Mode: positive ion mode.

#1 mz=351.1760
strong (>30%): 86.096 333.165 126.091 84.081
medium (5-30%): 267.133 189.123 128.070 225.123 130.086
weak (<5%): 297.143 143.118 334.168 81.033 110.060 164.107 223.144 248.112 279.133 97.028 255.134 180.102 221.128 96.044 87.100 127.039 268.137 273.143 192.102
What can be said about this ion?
Likely formula C14H26N2O8 ([M+H]+, ion C14H27N2O8+). It comes off at 0.3 min.
Peak formulas, by exact mass: 84.081 = C5H10N+ | 86.096 = C5H12N+ | 126.091 = C7H12NO+ | 128.070 = C6H10NO2+ | 130.086 = C6H12NO2+ | 143.118 = C7H15N2O+ | 189.123 = C8H17N2O3+ (C6H10O5 lost) | 225.123 = C11H17N2O3+ (C3H10O5 lost) | 267.133 = C13H19N2O4+ (CH8O4 lost) | 297.143 = C14H21N2O5+ (3 H2O lost) | 333.165 = C14H25N2O7+ (H2O lost)

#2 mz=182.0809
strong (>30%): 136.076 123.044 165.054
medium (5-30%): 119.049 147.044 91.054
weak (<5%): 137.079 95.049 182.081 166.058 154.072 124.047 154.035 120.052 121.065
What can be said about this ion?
[M+H]+, C9H11NO3, NC(Cc1ccc(O)cc1)C(=O)O, Tyrosine [level 2]. It comes off at 0.3 min.
Peak formulas, by exact mass: 91.054 = C7H7+ (C2H5NO3 lost) | 95.049 = C6H7O+ (C3H5NO2 lost) | 119.049 = C8H7O+ (CH5NO2 lost) | 121.065 = C8H9O+ (CH3NO2 lost) | 123.044 = C7H7O2+ (C2H5NO lost) | 136.076 = C8H10NO+ (CH2O2 lost) | 147.044 = C9H7O2+ (H2O + NH3 lost) | 165.054 = C9H9O3+ (NH3 lost) | 182.081 = C9H12NO3+ (precursor)

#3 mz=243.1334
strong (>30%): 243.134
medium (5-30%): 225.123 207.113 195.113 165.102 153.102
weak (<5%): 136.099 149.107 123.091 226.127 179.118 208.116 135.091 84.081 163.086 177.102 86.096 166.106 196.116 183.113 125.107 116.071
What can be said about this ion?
Ion formula C11H19N2O4+; adduct and structure open. It comes off at 0.4 min.
Peak formulas, by exact mass: 123.091 = C7H11N2+ (C4H8O4 lost) | 135.091 = C8H11N2+ (C3H8O4 lost) | 149.107 = C9H13N2+ (C2H6O4 lost) | 153.102 = C8H13N2O+ (C3H6O3 lost) | 165.102 = C9H13N2O+ (C2H6O3 lost) | 179.118 = C10H15N2O+ (CH2O2 + H2O lost) | 195.113 = C10H15N2O2+ (CH4O2 lost) | 207.113 = C11H15N2O2+ (2 H2O lost) | 225.123 = C11H17N2O3+ (H2O lost) | 243.134 = C11H19N2O4+ (precursor)

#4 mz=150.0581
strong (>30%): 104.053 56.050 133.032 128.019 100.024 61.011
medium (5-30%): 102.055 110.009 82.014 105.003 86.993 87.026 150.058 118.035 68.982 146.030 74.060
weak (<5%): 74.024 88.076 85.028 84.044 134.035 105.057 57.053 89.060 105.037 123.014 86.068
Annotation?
Formula C5H11NO2S, ion [M+H]+. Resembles Methionine (NC(CCSC)C(=O)O) but not peak for peak; possibly an isomer. It comes off at 0.4 min.
Peak formulas, by exact mass: 56.050 = C3H6N+ (C2H6O2S lost) | 61.011 = C2H5S+ (C3H7NO2 lost) | 74.024 = C2H4NO2+ (C3H8S lost) | 74.060 = C3H8NO+ (C2H4OS lost) | 84.044 = C4H6NO+ (CH6OS lost) | 85.028 = C4H5O2+ (CH7NS lost) | 87.026 = C4H7S+ (CH5NO2 lost) | 102.055 = C4H8NO2+ (CH4S lost) | 104.053 = C4H10NS+ (CH2O2 lost) | 105.037 = C4H9OS+ (CH3NO lost) | 133.032 = C5H9O2S+ (NH3 lost) | 150.058 = C5H12NO2S+ (precursor)

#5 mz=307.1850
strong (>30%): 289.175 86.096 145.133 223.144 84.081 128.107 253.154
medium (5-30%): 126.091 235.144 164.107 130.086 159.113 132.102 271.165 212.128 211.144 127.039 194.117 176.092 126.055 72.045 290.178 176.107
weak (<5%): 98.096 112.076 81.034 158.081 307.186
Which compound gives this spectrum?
Likely formula C13H26N2O6 ([M+H]+, ion C13H27N2O6+). Class: Organooxygen compounds. It comes off at 0.4 min.
Peak formulas, by exact mass: 72.045 = C3H6NO+ | 81.034 = C5H5O+ | 84.081 = C5H10N+ | 86.096 = C5H12N+ | 98.096 = C6H12N+ | 112.076 = C6H10NO+ (C7H17NO5 lost) | 126.055 = C6H8NO2+ (C7H19NO4 lost) | 126.091 = C7H12NO+ (C6H15NO5 lost) | 127.039 = C6H7O3+ (C7H20N2O3 lost) | 128.107 = C7H14NO+ (C6H13NO5 lost) | 130.086 = C6H12NO2+ (C7H15NO4 lost) | 132.102 = C6H14NO2+ (C7H13NO4 lost) | 145.133 = C7H17N2O+ (C6H10O5 lost) | 158.081 = C7H12NO3+ (C6H15NO3 lost) | 159.113 = C7H15N2O2+ (C6H12O4 lost) | 164.107 = C10H14NO+ (C3H13NO5 lost) | 176.092 = C7H14NO4+ (C6H13NO2 lost) | 176.107 = C11H14NO+ (C2H13NO5 lost) | 194.117 = C11H16NO2+ (C2H11NO4 lost) | 211.144 = C11H19N2O2+ (C2H8O4 lost) | 212.128 = C11H18NO3+ (C2H9NO3 lost) | 223.144 = C12H19N2O2+ (CH8O4 lost) | 235.144 = C13H19N2O2+ (H8O4 lost) | 253.154 = C13H21N2O3+ (3 H2O lost) | 271.165 = C13H23N2O4+ (2 H2O lost) | 289.175 = C13H25N2O5+ (H2O lost) | 307.186 = C13H27N2O6+ (precursor)
Chance of each structure for C13H26N2O6 [M+H]+: CC(=O)NCCCCCNCC(=O)C(O)C(O)C(O)CO (in silico) (18%) | CC(=O)NCCCCCNCC1(O)OC(CO)C(O)C1O (in silico) (3%) | none of these (79%)

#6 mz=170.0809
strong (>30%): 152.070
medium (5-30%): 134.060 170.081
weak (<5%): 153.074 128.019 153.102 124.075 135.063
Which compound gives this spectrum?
Ion formula C8H12NO3+; adduct and structure open. Class: Pyridines and derivatives. It comes off at 0.4 min.
Peak formulas, by exact mass: 134.060 = C8H8NO+ (2 H2O lost) | 152.070 = C8H10NO2+ (H2O lost) | 170.081 = C8H12NO3+ (precursor)

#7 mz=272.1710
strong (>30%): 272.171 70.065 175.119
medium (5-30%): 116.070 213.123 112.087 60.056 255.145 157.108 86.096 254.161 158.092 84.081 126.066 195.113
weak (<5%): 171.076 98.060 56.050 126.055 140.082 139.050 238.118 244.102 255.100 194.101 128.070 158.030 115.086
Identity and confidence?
Tentative: Prolylarginine (C11H21N5O3, [M+H]+), C1(C(=O)NC(CCCNC(=N)N)C(=O)O)CCCN1, or a close isomer. It comes off at 0.4 min.
Peak formulas, by exact mass: 70.065 = C4H8N+ | 84.081 = C5H10N+ (C6H12N4O3 lost) | 98.060 = C5H8NO+ (C6H14N4O2 lost) | 112.087 = C5H10N3+ (C6H12N2O3 lost) | 115.086 = C5H11N2O+ (C6H11N3O2 lost) | 116.070 = C5H10NO2+ (C6H12N4O lost) | 140.082 = C6H10N3O+ (C5H12N2O2 lost) | 157.108 = C6H13N4O+ (C5H9NO2 lost) | 158.092 = C6H12N3O2+ (C5H10N2O lost) | 175.119 = C6H15N4O2+ (C5H7NO lost) | 195.113 = C10H15N2O2+ (CH7N3O lost) | 213.123 = C10H17N2O3+ (CH5N3 lost) | 254.161 = C11H20N5O2+ (H2O lost) | 255.145 = C11H19N4O3+ (NH3 lost) | 272.171 = C11H22N5O3+ (precursor)

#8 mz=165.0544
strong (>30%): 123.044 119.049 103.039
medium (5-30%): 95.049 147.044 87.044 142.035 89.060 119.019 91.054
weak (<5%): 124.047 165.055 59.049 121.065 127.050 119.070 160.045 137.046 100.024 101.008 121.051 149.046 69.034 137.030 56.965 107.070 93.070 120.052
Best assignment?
Ion formula C9H9O3+; adduct and structure open. It comes off at 0.4 min.
Peak formulas, by exact mass: 91.054 = C7H7+ (C2H2O3 lost) | 95.049 = C6H7O+ (C3H2O2 lost) | 119.049 = C8H7O+ (CH2O2 lost) | 123.044 = C7H7O2+ (C2H2O lost) | 147.044 = C9H7O2+ (H2O lost) | 165.055 = C9H9O3+ (precursor)

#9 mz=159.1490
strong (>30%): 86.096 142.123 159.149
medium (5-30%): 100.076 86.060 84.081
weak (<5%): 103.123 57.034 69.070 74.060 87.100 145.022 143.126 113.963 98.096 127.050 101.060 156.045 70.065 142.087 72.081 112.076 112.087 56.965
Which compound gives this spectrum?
C3:0 Cadaverine, C8H18N2O, [M+H]+, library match (level 2). SMILES CCC(=O)NCCCCCN No standard was run, so an isomer is possible. It comes off at 0.4 min.
Peak formulas, by exact mass: 57.034 = C3H5O+ (C5H14N2 lost) | 69.070 = C5H9+ (C3H10N2O lost) | 70.065 = C4H8N+ (C4H11NO lost) | 72.081 = C4H10N+ from *CCCCN | 74.060 = C3H8NO+ (C5H11N lost) | 84.081 = C5H10N+ (C3H9NO lost) | 86.060 = C4H8NO+ from *CNC(=O)CC | 86.096 = C5H12N+ from *CCCCCN | 100.076 = C5H10NO+ from *CCNC(=O)CC | 103.123 = C5H15N2+ from *NCCCCCN | 142.123 = C8H16NO+ (NH3 lost) | 159.149 = C8H19N2O+ (precursor)

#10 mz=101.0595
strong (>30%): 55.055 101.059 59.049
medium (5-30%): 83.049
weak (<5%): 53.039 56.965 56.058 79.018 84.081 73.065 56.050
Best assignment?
Likely formula C5H8O2 ([M+H]+, ion C5H9O2+). It comes off at 0.4 min.
Peak formulas, by exact mass: 53.039 = C4H5+ (CH4O2 lost) | 55.055 = C4H7+ (CH2O2 lost) | 59.049 = C3H7O+ (C2H2O lost) | 83.049 = C5H7O+ (H2O lost) | 101.059 = C5H9O2+ (precursor)
Chance of each structure for C5H8O2 [M+H]+: 5-valerolactone, O=C1CCCCO1 (44%) | Gamma-Valerolactone, CC1CCC(=O)O1 (5%) | none of these (51%)

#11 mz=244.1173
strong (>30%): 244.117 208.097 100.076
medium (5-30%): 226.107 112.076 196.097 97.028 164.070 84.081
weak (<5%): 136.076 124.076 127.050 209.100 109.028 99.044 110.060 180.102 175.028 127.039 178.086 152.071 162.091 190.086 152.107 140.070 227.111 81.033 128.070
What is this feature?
Ion formula C11H18NO5+; adduct and structure open. It comes off at 0.5 min.
Peak formulas, by exact mass: 84.081 = C5H10N+ (C6H8O5 lost) | 97.028 = C5H5O2+ (C6H13NO3 lost) | 100.076 = C5H10NO+ (C6H8O4 lost) | 112.076 = C6H10NO+ (C5H8O4 lost) | 124.076 = C7H10NO+ (C4H8O4 lost) | 136.076 = C8H10NO+ (C3H8O4 lost) | 164.070 = C9H10NO2+ (C2H8O3 lost) | 196.097 = C10H14NO3+ (CH4O2 lost) | 208.097 = C11H14NO3+ (2 H2O lost) | 226.107 = C11H16NO4+ (H2O lost) | 244.117 = C11H18NO5+ (precursor)
Chance of each structure for C11H19NO6 [M+H-H2O]+: O=C1CCCCN1CC1(O)OC(CO)C(O)C1O (in silico) (9%) | O=C1CCCCN1CC1(O)OCC(O)C(O)C1O (in silico) (4%) | none of these (87%)

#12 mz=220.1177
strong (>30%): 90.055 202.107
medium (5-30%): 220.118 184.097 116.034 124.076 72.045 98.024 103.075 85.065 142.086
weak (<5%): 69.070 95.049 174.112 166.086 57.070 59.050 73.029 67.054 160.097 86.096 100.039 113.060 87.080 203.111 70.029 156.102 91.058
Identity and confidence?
[M+H]+ of pantothenic acid (C9H17NO5); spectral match. CC(C)(CO)C(O)C(=O)NCCC(=O)O. It comes off at 0.5 min.
Peak formulas, by exact mass: 57.070 = C4H9+ (C5H9NO5 lost) | 59.050 = C3H7O+ (C6H11NO4 lost) | 67.054 = C5H7+ (C4H11NO5 lost) | 69.070 = C5H9+ (C4H9NO5 lost) | 70.029 = C3H4NO+ (C6H14O4 lost) | 72.045 = C3H6NO+ (C6H12O4 lost) | 73.029 = C3H5O2+ (C6H13NO3 lost) | 85.065 = C5H9O+ (C4H9NO4 lost) | 86.096 = C5H12N+ (C4H6O5 lost) | 87.080 = C5H11O+ (C4H7NO4 lost) | 90.055 = C3H8NO2+ (C6H10O3 lost) | 95.049 = C6H7O+ (C3H11NO4 lost) | 98.024 = C4H4NO2+ (C5H14O3 lost) | 100.039 = C4H6NO2+ (C5H12O3 lost) | 103.075 = C5H11O2+ from *C(O)C(C)(C)CO | 113.060 = C6H9O2+ (C3H9NO3 lost) | 116.034 = C4H6NO3+ from *C(=O)NCCC(=O)O | 124.076 = C7H10NO+ (C2H8O4 lost) | 142.086 = C7H12NO2+ (C2H6O3 lost) | 156.102 = C8H14NO2+ (CH2O2 + H2O lost) | 160.097 = C7H14NO3+ from *CNC(=O)C(O)C(C)(C)CO | 166.086 = C9H12NO2+ (3 H2O lost) | 174.112 = C8H16NO3+ (CH2O2 lost) | 184.097 = C9H14NO3+ (2 H2O lost) | 202.107 = C9H16NO4+ (H2O lost) | 220.118 = C9H18NO5+ (precursor)

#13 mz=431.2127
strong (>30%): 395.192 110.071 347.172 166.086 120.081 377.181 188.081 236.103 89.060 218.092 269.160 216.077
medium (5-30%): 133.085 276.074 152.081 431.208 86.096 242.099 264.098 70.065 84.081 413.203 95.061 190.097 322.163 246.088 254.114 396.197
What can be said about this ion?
Likely formula C18H30N4O8 ([M+H]+, ion C18H31N4O8+). It comes off at 0.5 min.
Peak formulas, by exact mass: 70.065 = C4H8N+ | 84.081 = C5H10N+ | 86.096 = C5H12N+ | 89.060 = C4H9O2+ | 95.061 = C5H7N2+ | 110.071 = C5H8N3+ | 120.081 = C8H10N+ | 152.081 = C7H10N3O+ | 166.086 = C9H12NO2+ | 188.081 = C10H10N3O+ | 190.097 = C10H12N3O+ | 216.077 = C11H10N3O2+ | 218.092 = C11H12N3O2+ | 236.103 = C11H14N3O3+ (C7H17NO5 lost) | 254.114 = C11H16N3O4+ (C7H15NO4 lost) | 264.098 = C14H16O5+• | 269.160 = C12H21N4O3+ (C6H10O5 lost) | 347.172 = C17H23N4O4+ (CH8O4 lost) | 377.181 = C18H25N4O5+ (3 H2O lost) | 395.192 = C18H27N4O6+ (2 H2O lost) | 413.203 = C18H29N4O7+ (H2O lost)

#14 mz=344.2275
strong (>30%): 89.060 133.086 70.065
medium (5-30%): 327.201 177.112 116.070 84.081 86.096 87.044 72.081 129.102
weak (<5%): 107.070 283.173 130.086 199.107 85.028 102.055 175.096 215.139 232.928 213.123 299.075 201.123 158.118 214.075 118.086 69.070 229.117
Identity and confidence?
Ion formula C14H34NO8+; adduct and structure open. It comes off at 0.6 min.
Peak formulas, by exact mass: 87.044 = C4H7O2+ | 89.060 = C4H9O2+ | 177.112 = C8H17O4+ (C6H17NO4 lost) | 327.201 = C14H31O8+ (NH3 lost)

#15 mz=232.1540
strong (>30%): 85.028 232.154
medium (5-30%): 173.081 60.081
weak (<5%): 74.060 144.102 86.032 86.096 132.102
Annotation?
Fragments are those of a acylcarnitine. Mass fits CAR 4:0, C11H21NO4, as [M+H]+. It comes off at 0.6 min.
Peak formulas, by exact mass: 60.081 = C3H10N+ (C8H12O4 lost) | 85.028 = C4H5O2+ (C7H17NO2 lost) | 173.081 = C8H13O4+ (C3H9N lost) | 232.154 = C11H22NO4+ (precursor)

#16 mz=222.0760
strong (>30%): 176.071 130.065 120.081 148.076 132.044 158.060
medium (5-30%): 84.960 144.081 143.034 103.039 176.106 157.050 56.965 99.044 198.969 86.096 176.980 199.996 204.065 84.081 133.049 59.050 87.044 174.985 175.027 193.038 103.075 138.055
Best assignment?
Likely formula C11H11NO4 ([M+H]+, ion C11H12NO4+). It comes off at 0.6 min.
Peak formulas, by exact mass: 59.050 = C3H7O+ (C8H5NO3 lost) | 87.044 = C4H7O2+ (C7H5NO2 lost) | 99.044 = C5H7O2+ (C6H5NO2 lost) | 103.039 = C4H7O3+ (C7H5NO lost) | 120.081 = C8H10N+ (C3H2O4 lost) | 130.065 = C9H8N+ (C2H4O4 lost) | 132.044 = C8H6NO+ (C3H6O3 lost) | 138.055 = C7H8NO2+ (C4H4O2 lost) | 143.034 = C6H7O4+ (C5H5N lost) | 144.081 = C10H10N+ (CH2O4 lost) | 148.076 = C9H10NO+ (C2H2O3 lost) | 157.050 = C7H9O4+ (C4H3N lost) | 158.060 = C10H8NO+ (CH2O2 + H2O lost) | 176.071 = C10H10NO2+ (CH2O2 lost) | 204.065 = C11H10NO3+ (H2O lost)
Chance of each structure for C11H11NO4 [M+H]+: Hyrtioerectine C, O=C(O)C(O)Cc1c[nH]c2ccc(O)cc12 (8%) | 4-(2-formamidophenyl)-4-oxobutanoic acid, O=CNc1ccccc1C(=O)CCC(=O)O (4%) | none of these (88%)

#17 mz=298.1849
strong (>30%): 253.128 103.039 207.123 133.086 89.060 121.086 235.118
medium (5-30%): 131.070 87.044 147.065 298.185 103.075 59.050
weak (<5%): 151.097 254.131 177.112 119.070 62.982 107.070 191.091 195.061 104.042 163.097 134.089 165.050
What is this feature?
Likely formula C12H24O7 ([M+NH4]+, ion C12H28NO7+). It comes off at 0.7 min.
Peak formulas, by exact mass: 59.050 = C3H7O+ | 87.044 = C4H7O2+ | 89.060 = C4H9O2+ | 103.039 = C4H7O3+ (C8H21NO4 lost) | 103.075 = C5H11O2+ (C7H17NO5 lost) | 121.086 = C5H13O3+ (C7H15NO4 lost) | 131.070 = C6H11O3+ (C6H17NO4 lost) | 147.065 = C6H11O4+ (C6H17NO3 lost) | 151.097 = C6H15O4+ (C6H13NO3 lost) | 207.123 = C9H19O5+ (C3H9NO2 lost) | 235.118 = C10H19O6+ (C2H9NO lost) | 253.128 = C10H21O7+ (C2H7N lost) | 298.185 = C12H28NO7+ (precursor)
Chance of each structure for C12H24O7 [M+NH4]+: CCOC(=O)COCCOCCOCCOCCO (48%) | none of these (52%)

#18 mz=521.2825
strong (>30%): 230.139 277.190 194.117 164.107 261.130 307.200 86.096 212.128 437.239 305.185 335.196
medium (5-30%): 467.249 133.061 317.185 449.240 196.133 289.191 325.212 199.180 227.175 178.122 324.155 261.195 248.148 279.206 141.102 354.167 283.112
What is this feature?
Likely formula C22H40N4O10 ([M+H]+, ion C22H41N4O10+). Class: Carboxylic acids and derivatives. It comes off at 0.7 min.
Peak formulas, by exact mass: 86.096 = C5H12N+ | 133.061 = C4H9N2O3+ | 141.102 = C7H13N2O+ | 164.107 = C10H14NO+ | 178.122 = C11H16NO+ | 194.117 = C11H16NO2+ | 196.133 = C11H18NO2+ | 199.180 = C11H23N2O+ | 212.128 = C11H18NO3+ | 227.175 = C12H23N2O2+ | 230.139 = C11H20NO4+ | 248.148 = C11H22NO5+ | 261.195 = C16H25N2O+ | 277.190 = C16H25N2O2+ | 279.206 = C16H27N2O2+ | 307.200 = C17H27N2O3+ | 325.212 = C17H29N2O4+ (C5H12N2O6 lost) | 467.249 = C22H35N4O7+ (3 H2O lost)

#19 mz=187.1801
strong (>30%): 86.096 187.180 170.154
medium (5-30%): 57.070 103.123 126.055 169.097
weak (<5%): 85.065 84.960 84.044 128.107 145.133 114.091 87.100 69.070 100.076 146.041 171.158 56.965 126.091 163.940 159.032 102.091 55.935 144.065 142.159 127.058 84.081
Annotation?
Likely formula C10H22N2O ([M+H]+, ion C10H23N2O+). It comes off at 0.8 min.
Peak formulas, by exact mass: 57.070 = C4H9+ (C6H14N2O lost) | 85.065 = C5H9O+ (C5H14N2 lost) | 86.096 = C5H12N+ (C5H11NO lost) | 103.123 = C5H15N2+ (C5H8O lost) | 170.154 = C10H20NO+ (NH3 lost) | 187.180 = C10H23N2O+ (precursor)
Chance of each structure for C10H22N2O [M+H]+: C5:0 Cadaverine, CCCCC(=O)NCCCCCN (in silico) (6%) | N-(5-aminopentyl)-3-methylbutanamide, CC(C)CC(=O)NCCCCCN (in silico) (5%) | none of these (89%)

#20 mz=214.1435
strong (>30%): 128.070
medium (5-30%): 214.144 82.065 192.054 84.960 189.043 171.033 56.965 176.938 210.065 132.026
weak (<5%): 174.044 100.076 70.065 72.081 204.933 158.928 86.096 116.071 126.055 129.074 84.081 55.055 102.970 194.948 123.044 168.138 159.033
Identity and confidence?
Likely formula C11H19NO3 ([M+H]+, ion C11H20NO3+). It comes off at 0.8 min.
Peak formulas, by exact mass: 82.065 = C5H8N+ (C6H12O3 lost) | 128.070 = C6H10NO2+ (C5H10O lost) | 214.144 = C11H20NO3+ (precursor)

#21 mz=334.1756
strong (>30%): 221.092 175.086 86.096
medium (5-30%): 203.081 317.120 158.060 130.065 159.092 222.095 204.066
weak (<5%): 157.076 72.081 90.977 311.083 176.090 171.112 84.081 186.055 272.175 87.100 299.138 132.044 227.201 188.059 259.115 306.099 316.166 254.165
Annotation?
Likely formula C17H23N3O4 ([M+H]+, ion C17H24N3O4+). It comes off at 0.9 min.
Peak formulas, by exact mass: 72.081 = C4H10N+ | 86.096 = C5H12N+ | 130.065 = C9H8N+ | 157.076 = C10H9N2+ (C7H15NO4 lost) | 158.060 = C10H8NO+ (C7H16N2O3 lost) | 159.092 = C10H11N2+ (C7H13NO4 lost) | 175.086 = C10H11N2O+ (C7H13NO3 lost) | 203.081 = C11H11N2O2+ (C6H13NO2 lost) | 204.066 = C11H10NO3+ (C6H14N2O lost) | 221.092 = C11H13N2O3+ (C6H11NO lost)
Chance of each structure for C17H23N3O4 [M+H]+: CC(C)CC(N)C(=O)NC(CC1C(=O)Nc2ccccc21)C(=O)O (in silico) (11%) | none of these (89%)

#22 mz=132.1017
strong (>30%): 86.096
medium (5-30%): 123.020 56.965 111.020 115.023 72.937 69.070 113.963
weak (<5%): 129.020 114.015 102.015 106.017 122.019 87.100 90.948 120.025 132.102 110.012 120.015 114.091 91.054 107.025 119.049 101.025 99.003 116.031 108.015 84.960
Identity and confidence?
Likely formula C6H13NO2 ([M+H]+, ion C6H14NO2+). Class: Carboxylic acids and derivatives. It comes off at 0.9 min.
Peak formulas, by exact mass: 69.070 = C5H9+ (CH5NO2 lost) | 86.096 = C5H12N+ (CH2O2 lost) | 132.102 = C6H14NO2+ (precursor)
Chance of each structure for C6H13NO2 [M+H]+: Leucine, CC(C)CC(N)C(=O)O (8%) | Isoleucine, CCC(C)C(N)C(=O)O (3%) | none of these (89%)

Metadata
Source: Homo sapiens
MS platform: Q Exactive
Study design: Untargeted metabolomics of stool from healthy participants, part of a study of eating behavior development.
Sample: clinical group: healthy; extract: ethanol-water (9:1); method: C18 RP-UHPLC, Q Exactive, positive mode; material: stool
Dataset: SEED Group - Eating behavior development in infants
Keywords: Metabolomics
